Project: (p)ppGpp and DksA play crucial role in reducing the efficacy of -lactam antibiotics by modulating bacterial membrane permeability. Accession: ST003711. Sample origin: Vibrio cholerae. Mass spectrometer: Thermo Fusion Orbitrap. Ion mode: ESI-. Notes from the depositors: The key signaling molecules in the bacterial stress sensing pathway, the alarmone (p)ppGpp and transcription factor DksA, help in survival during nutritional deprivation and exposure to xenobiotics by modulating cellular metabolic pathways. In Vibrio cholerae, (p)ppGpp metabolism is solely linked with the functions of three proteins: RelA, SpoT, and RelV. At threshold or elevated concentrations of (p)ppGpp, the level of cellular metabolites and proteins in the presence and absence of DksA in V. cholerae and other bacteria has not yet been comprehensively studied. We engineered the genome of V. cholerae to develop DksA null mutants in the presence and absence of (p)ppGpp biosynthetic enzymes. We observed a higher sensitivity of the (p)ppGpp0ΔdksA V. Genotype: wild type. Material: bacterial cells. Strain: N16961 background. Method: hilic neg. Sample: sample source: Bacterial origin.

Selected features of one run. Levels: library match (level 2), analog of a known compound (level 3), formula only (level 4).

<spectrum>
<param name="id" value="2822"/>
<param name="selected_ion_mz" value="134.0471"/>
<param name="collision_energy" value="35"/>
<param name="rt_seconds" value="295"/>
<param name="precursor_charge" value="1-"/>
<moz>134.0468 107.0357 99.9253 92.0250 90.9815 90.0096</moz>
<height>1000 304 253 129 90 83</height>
<label>"C5H4N5- (precursor)" "C4H3N4- (HCN lost)" "" "C4H2N3- (CH2N2 lost)" "" "C4N3- (CH4N2 lost)"</label>
</spectrum>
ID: C5H4N5-; most likely C5H5N5 as [M-H]-. No structure assigned.
Possible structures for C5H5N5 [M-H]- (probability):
- Adenine, Nc1nc[nH]c2ncnc1-2 32%
- something else 68%

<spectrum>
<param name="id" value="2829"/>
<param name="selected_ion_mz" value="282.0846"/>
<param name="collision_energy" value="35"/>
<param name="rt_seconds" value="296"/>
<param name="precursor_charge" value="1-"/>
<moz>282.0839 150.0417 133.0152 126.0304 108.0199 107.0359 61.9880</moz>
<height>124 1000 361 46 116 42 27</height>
<label>"C10H12N5O5- (precursor)" "C5H4N5O- (C5H8O4 lost)" "" "C4H4N3O2- (C6H8N2O3 lost)" "C4H2N3O- (C6H10N2O4 lost)" "C4H3N4- (C6H9NO5 lost)" ""</label>
</spectrum>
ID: Putatively Guanosine (C10H13N5O5, [M-H]-): Nc1nc(=O)c2ncn(C3OC(CO)C(O)C3O)c2[nH]1

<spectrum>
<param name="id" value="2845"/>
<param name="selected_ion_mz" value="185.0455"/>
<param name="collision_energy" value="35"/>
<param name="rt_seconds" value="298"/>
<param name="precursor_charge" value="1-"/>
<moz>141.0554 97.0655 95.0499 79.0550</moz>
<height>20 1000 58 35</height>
<label>"" "C6H9O- (C2O4 lost)" "C6H7O- (C2H2O4 lost)" ""</label>
</spectrum>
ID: C8H9O5-; most likely C8H10O5 as [M-H]-. No structure assigned.
Possible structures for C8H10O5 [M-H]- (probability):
- 3-(2-hydroxy-4-methyl-5-oxo-2H-furan-3-yl)propanoic acid, CC1=C(CCC(=O)O)C(O)OC1=O 10%
- something else 90%

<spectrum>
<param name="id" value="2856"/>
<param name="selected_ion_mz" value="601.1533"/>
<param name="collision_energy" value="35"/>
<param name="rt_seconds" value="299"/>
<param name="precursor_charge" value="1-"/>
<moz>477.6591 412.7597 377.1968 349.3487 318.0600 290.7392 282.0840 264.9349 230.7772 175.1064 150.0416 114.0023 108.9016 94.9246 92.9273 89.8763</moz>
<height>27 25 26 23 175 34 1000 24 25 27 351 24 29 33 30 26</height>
<label>"" "" "" "" "" "" "" "" "" "" "C5H4N5O-" "" "" "" "" ""</label>
</spectrum>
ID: The ion is C20H26ClN10O10-. This ion alone may not settle the call.

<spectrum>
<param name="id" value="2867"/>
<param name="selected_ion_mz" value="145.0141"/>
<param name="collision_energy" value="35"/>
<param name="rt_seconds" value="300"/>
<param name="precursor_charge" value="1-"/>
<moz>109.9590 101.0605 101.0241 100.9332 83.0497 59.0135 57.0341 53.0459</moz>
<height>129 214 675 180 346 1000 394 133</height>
<label>"" "" "C4H5O3- (CO2 lost)" "" "" "C2H3O2- (C3H2O3 lost)" "C3H5O- (C2O4 lost)" ""</label>
</spectrum>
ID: The ion is C5H5O5-.

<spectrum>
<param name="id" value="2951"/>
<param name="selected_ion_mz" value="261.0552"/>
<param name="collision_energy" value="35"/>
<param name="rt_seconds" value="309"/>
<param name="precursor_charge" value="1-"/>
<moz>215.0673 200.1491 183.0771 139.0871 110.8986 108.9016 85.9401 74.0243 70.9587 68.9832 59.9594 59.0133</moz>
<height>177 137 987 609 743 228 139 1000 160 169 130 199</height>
<label>"C8H11N2O5- (CH2S lost)" "" "C8H11N2O3- (CH2O2S lost)" "C7H11N2O- (C2H2O4S lost)" "" "" "" "C2H4NO2- (C7H9NO3S lost)" "" "" "" "C2H3O2-"</label>
</spectrum>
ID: C9H13N2O5S-; most likely C9H14N2O5S as [M-H]-. No structure assigned.
Possible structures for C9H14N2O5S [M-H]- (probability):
- O=C(O)CNC(=O)C1CCSCC(C(=O)O)N1 (in silico) 13%
- O=C(O)C(CS)NC(=O)C1CCCN1C(=O)O (in silico) 4%
- something else 83%

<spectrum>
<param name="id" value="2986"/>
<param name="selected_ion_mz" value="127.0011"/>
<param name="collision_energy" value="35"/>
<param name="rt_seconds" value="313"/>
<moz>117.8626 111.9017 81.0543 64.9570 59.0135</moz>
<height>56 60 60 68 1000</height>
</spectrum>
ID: Unassigned.

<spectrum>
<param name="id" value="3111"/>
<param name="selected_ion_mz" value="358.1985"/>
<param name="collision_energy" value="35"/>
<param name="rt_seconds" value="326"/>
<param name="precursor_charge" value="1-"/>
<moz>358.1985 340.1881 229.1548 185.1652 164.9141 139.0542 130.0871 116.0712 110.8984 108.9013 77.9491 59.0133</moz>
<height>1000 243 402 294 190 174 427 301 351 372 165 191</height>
<label>"C16H28N3O6- (precursor)" "" "C11H21N2O3- (C5H7NO3 lost)" "C10H21N2O- (C6H7NO5 lost)" "" "C11H7-" "C6H12NO2-" "C5H10NO2-" "" "" "" "C2H3O2-"</label>
</spectrum>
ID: C16H28N3O6-; most likely C16H29N3O6 as [M-H]-. No structure assigned.

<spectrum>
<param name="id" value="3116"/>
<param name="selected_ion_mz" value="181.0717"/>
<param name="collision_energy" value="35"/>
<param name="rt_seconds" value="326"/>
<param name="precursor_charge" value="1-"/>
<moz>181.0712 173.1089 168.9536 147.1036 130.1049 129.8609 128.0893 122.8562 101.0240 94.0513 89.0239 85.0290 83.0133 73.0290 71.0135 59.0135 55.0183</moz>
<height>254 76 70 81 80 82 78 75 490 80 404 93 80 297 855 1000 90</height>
<label>"C6H13O6- (precursor)" "" "" "" "" "" "" "" "C4H5O3- (C2H8O3 lost)" "" "C3H5O3- (C3H8O3 lost)" "C4H5O2- (C2H8O4 lost)" "C4H3O2- (C2H10O4 lost)" "C3H5O2- (C3H8O4 lost)" "C3H3O2- (C3H10O4 lost)" "C2H3O2- (C4H10O4 lost)" "C3H3O- (C3H10O5 lost)"</label>
</spectrum>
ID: [M-H]- of C6H14O6. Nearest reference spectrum Mannitol, OCC(O)C(O)C(O)C(O)CO; the fit is partial, so an isomer is as likely.

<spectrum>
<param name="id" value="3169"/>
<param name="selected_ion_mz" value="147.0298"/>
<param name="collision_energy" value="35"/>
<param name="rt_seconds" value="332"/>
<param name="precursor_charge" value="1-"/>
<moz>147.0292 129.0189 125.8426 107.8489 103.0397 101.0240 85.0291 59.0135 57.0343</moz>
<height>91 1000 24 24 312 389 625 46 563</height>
<label>"C5H7O5- (precursor)" "C5H5O4- (H2O lost)" "" "" "C4H7O3- (CO2 lost)" "C4H5O3- (CH2O2 lost)" "C4H5O2- (CH2O3 lost)" "" "C3H5O- (C2H2O4 lost)"</label>
</spectrum>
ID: [M-H]-, C5H8O5, OC(CCC(=O)O)C(=O)O, 2-Hydroxyglutaric acid [level 2] The isomer 3-Hydroxyglutaric acid (O=C(O)CC(O)CC(=O)O) fits about as well.

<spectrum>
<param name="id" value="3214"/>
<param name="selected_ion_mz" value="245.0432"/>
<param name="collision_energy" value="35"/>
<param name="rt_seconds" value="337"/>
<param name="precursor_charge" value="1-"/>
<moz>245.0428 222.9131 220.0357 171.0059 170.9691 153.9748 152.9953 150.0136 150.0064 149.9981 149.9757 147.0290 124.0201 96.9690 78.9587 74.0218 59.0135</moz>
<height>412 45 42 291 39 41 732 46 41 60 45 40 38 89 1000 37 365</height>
<label>"C6H14O8P- (precursor)" "" "" "C3H8O6P- (C3H6O2 lost)" "" "" "C3H6O5P- (C3H8O3 lost)" "" "" "" "" "" "" "H2O4P- (C6H12O4 lost)" "O3P- (C6H14O5 lost)" "" "C2H3O2- (C4H11O6P lost)"</label>
</spectrum>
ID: The ion is C6H14O8P-.

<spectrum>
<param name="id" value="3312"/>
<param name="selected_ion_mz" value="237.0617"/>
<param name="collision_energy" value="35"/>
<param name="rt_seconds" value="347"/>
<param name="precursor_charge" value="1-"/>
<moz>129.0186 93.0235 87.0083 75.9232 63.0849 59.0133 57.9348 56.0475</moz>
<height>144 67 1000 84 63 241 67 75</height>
<label>"C5H5O4- (C3H8O4 lost)" "" "C3H3O3- (C5H10O5 lost)" "" "" "C2H3O2- (C6H10O6 lost)" "" ""</label>
</spectrum>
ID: The ion is C8H13O8-.
Possible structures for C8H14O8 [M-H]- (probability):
- 3-Deoxy-manno-oct-2-ulosonic acid, O=C(O)C1(O)CC(O)C(O)C(C(O)CO)O1 31%
- O=C(O)C(=O)CC(O)C(O)C(O)C(O)CO 25%
- something else 44%

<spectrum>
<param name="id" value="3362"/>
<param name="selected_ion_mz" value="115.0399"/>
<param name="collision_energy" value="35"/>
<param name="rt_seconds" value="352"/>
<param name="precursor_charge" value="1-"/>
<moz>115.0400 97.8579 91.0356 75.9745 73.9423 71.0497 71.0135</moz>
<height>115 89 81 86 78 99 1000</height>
<label>"C5H7O3- (precursor)" "" "" "" "" "C4H7O- (CO2 lost)" "C3H3O2- (C2H4O lost)"</label>
</spectrum>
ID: C5H7O3-; most likely C5H8O3 as [M-H]-. No structure assigned.
Possible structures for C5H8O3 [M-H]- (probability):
- 3-hydroxycyclobutane-1-carboxylic acid, O=C(O)C1CC(O)C1 13%
- 2,3-dimethyloxirane-2-carboxylic acid, CC1OC1(C)C(=O)O 5%
- 4-methyloxetane-2-carboxylic acid, CC1CC(C(=O)O)O1 3%
- something else 79%

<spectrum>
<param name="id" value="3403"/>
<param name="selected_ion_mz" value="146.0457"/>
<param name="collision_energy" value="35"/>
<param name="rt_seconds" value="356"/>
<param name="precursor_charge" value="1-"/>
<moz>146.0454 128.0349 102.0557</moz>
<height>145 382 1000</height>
<label>"C5H8NO4- (precursor)" "C5H6NO3- (H2O lost)" "C4H8NO2- (CO2 lost)"</label>
</spectrum>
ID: The ion is C5H8NO4-.

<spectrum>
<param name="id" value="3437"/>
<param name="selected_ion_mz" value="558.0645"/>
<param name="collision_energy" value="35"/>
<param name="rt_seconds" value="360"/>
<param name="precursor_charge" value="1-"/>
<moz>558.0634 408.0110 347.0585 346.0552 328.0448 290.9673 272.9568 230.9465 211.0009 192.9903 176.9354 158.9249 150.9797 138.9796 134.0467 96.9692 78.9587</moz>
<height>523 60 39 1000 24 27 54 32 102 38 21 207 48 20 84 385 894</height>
<label>"C15H22N5O14P2- (precursor)" "C10H12N5O9P2- (C5H10O5 lost)" "" "" "" "" "" "" "C5H8O7P-" "C5H6O6P-" "" "" "C3H4O5P-" "C2H4O5P-" "C5H4N5-" "H2O4P-" "O3P-"</label>
</spectrum>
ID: Level 2: Adenosine 5'-diphosphoribose | C15H23N5O14P2 | [M-H]- | OC1C(O)C(COP(=O)(O)OP(=O)(O)OCC2OC(O)C(O)C2O)OC1n1cnc2c(N)ncnc21 The spectrum does not separate it from Nc1ncnc2c1ncn2C1OC(COP(=O)(O)OP(=O)(O)OCC(O)C(O)C(O)C=O)C(O)C1O.

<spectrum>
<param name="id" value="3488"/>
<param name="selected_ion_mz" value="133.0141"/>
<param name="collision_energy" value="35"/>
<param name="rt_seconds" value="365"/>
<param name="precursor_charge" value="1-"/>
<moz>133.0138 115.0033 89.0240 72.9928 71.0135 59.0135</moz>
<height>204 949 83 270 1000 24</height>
<label>"C4H5O5- (precursor)" "C4H3O4- (H2O lost)" "C3H5O3- (CO2 lost)" "C2HO3- (C2H4O2 lost)" "C3H3O2- (CH2O3 lost)" ""</label>
</spectrum>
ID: The ion is C4H5O5-.

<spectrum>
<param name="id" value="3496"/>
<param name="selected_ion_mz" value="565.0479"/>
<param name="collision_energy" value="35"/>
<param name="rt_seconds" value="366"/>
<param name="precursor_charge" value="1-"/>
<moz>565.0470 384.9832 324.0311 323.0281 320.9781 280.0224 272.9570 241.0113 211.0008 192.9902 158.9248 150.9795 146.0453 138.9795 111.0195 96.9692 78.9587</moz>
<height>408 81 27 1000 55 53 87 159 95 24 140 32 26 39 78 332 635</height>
<label>"C15H23N2O17P2- (precursor)" "C9H11N2O11P2- (C6H12O6 lost)" "" "C9H12N2O9P-" "" "C8H11NO8P-" "" "C6H10O8P-" "C5H8O7P-" "" "" "C3H4O5P-" "" "C2H4O5P-" "C4H3N2O2-" "H2O4P-" "O3P-"</label>
</spectrum>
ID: [M-H]-, C15H24N2O17P2, O=c1nc(O)ccn1C1OC(COP(=O)(O)OP(=O)(O)OC2OC(CO)C(O)C(O)C2O)C(O)C1O, Uridine diphosphate glucose [level 2] Isomers are not excluded.

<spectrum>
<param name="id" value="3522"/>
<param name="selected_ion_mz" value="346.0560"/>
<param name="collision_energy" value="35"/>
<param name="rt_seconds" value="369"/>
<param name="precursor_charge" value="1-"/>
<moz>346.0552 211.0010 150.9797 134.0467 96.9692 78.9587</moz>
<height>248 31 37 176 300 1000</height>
<label>"C10H13N5O7P- (precursor)" "" "C3H4O5P- (C7H9N5O2 lost)" "C5H4N5-" "H2O4P-" "O3P-"</label>
</spectrum>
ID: Putatively adenosine 5'-monophosphate (C10H14N5O7P, [M-H]-): Nc1ncnc2c1ncn2C1OC(COP(=O)(O)O)C(O)C1O Alternative with the same formula: 3'-AMP (Nc1ncnc2c1ncn2C1OC(CO)C(OP(=O)(O)O)C1O).
